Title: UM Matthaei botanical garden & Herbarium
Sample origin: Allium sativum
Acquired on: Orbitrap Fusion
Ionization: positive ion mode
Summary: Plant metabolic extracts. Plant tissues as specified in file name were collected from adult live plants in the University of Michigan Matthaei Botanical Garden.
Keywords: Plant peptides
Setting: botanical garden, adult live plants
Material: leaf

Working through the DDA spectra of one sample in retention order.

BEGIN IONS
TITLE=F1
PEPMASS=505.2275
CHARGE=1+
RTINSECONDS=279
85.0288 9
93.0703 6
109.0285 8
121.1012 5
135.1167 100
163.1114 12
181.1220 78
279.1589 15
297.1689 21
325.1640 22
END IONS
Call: Peaks explained: 181.1220 C11H17O2+, 135.1167 C10H15+. The ion is C23H37O12+. Confidence 0.99.

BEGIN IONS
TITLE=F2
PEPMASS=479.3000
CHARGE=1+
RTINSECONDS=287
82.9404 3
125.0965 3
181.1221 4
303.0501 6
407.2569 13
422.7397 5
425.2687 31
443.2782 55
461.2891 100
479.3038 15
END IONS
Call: Fragments: 461.2891 C27H41O6+, 443.2782 C27H39O5+, 425.2687 C27H37O4+, 407.2569 C27H35O3+. The ion is C27H43O7+. Confidence 0.97.

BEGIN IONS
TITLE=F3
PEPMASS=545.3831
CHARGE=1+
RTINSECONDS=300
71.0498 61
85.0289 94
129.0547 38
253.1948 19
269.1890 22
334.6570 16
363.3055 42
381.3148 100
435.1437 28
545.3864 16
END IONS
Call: Peaks explained: 381.3148 C27H41O+, 363.3055 C27H39+, 85.0289 C4H5O2+, 71.0498 C4H7O+. The ion is C33H53O6+. Confidence 0.96.

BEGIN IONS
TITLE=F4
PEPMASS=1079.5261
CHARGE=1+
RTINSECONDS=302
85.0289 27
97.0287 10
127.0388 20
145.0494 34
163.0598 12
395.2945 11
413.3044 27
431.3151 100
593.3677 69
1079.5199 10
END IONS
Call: Fragments: 431.3151 C27H43O4+, 145.0494 C6H9O4+. The ion is C51H83O24+. Confidence 1.00.

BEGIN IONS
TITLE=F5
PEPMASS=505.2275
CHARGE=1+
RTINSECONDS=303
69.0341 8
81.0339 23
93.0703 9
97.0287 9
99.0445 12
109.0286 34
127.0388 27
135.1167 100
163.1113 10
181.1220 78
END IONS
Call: Fragments: 181.1220 C11H17O2+, 135.1167 C10H15+, 127.0388 C6H7O3+, 109.0286 C6H5O2+. The ion is C23H37O12+. Confidence 0.99.

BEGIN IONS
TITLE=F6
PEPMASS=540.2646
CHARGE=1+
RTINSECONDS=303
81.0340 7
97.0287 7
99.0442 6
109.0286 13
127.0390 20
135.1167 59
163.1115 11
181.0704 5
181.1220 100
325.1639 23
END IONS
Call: Main product ions: 181.1220 C11H17O2+, 135.1167 C10H15+. Ion C23H42NO13+, likely [M+NH4]+ of C23H38O13; structure open. Confidence 0.99.

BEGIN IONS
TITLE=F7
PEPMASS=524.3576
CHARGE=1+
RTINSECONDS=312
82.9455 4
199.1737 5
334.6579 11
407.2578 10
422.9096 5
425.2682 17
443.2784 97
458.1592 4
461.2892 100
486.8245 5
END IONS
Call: Assigned ions: 461.2892 C27H41O6+, 443.2784 C27H39O5+, 425.2682 C27H37O4+, 407.2578 C27H35O3+. Ion C29H50NO7+, likely [M+NH4]+ of C29H46O7; structure open. Confidence 0.96.

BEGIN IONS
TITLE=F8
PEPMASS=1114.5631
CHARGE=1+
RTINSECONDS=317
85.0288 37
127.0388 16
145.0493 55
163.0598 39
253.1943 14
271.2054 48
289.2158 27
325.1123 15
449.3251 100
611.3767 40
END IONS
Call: Ion C51H88NO25+, likely [M+NH4]+ of C51H84O25; structure open. Confidence 0.97.

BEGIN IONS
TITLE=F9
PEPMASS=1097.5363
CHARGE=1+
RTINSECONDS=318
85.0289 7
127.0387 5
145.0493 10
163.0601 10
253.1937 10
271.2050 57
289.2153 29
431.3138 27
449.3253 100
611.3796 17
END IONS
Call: Peaks explained: 449.3253 C27H45O5+, 271.2050 C19H27O+. The ion is C51H85O25+. Confidence 0.99.

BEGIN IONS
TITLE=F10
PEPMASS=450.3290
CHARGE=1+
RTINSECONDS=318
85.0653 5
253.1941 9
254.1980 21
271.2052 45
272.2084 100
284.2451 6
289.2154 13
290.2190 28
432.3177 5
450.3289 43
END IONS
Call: Unknown.

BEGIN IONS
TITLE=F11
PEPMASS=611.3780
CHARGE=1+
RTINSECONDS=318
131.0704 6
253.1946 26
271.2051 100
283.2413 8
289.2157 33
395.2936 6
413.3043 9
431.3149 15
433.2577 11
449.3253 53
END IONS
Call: Assigned ions: 449.3253 C27H45O5+, 289.2157 C19H29O2+, 271.2051 C19H27O+. Level 3: related to the [M+H]+ ion of (1beta,3beta,9xi,11alpha,14xi)-1,3,11-Trihydroxyfurosta-5,20(22),25-trien-27-yl beta-D-glucopyranoside, C=C(CCC1=C(C)C2C(CC3C4CC=C5CC(O)CC(O)C5(C)C4C(O)CC32C)O1)COC1OC(CO)C(O)C(O)C1O, with +H4 (+4.0313 Da). 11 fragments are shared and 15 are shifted. So [M+H]+ of C33H54O10. The formula is firmer than the structure. May be an in-source fragment of F8.

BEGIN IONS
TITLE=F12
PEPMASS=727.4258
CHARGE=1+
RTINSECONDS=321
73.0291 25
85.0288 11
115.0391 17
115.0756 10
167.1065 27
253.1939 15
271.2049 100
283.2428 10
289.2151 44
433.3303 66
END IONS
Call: Ion C38H63O13+, likely [M+H]+ of C38H62O13; structure open. Confidence 0.96.
Chance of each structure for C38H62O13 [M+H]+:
CC1CCC2(OC1)OC1CC3C4CCC5CC(OC6OC(COC7OCC(O)C(O)C7O)C(O)C(O)C6O)C(O)CC5(C)C4CCC3(C)C1C2C 9%
CC1CCC2(OC1)OC1CC3C4CC(OC5OC(COC6OCC(O)C(O)C6O)C(O)C(O)C5O)C5CC(O)CCC5(C)C4CCC3(C)C1C2C (in silico) 4%
something else 87%
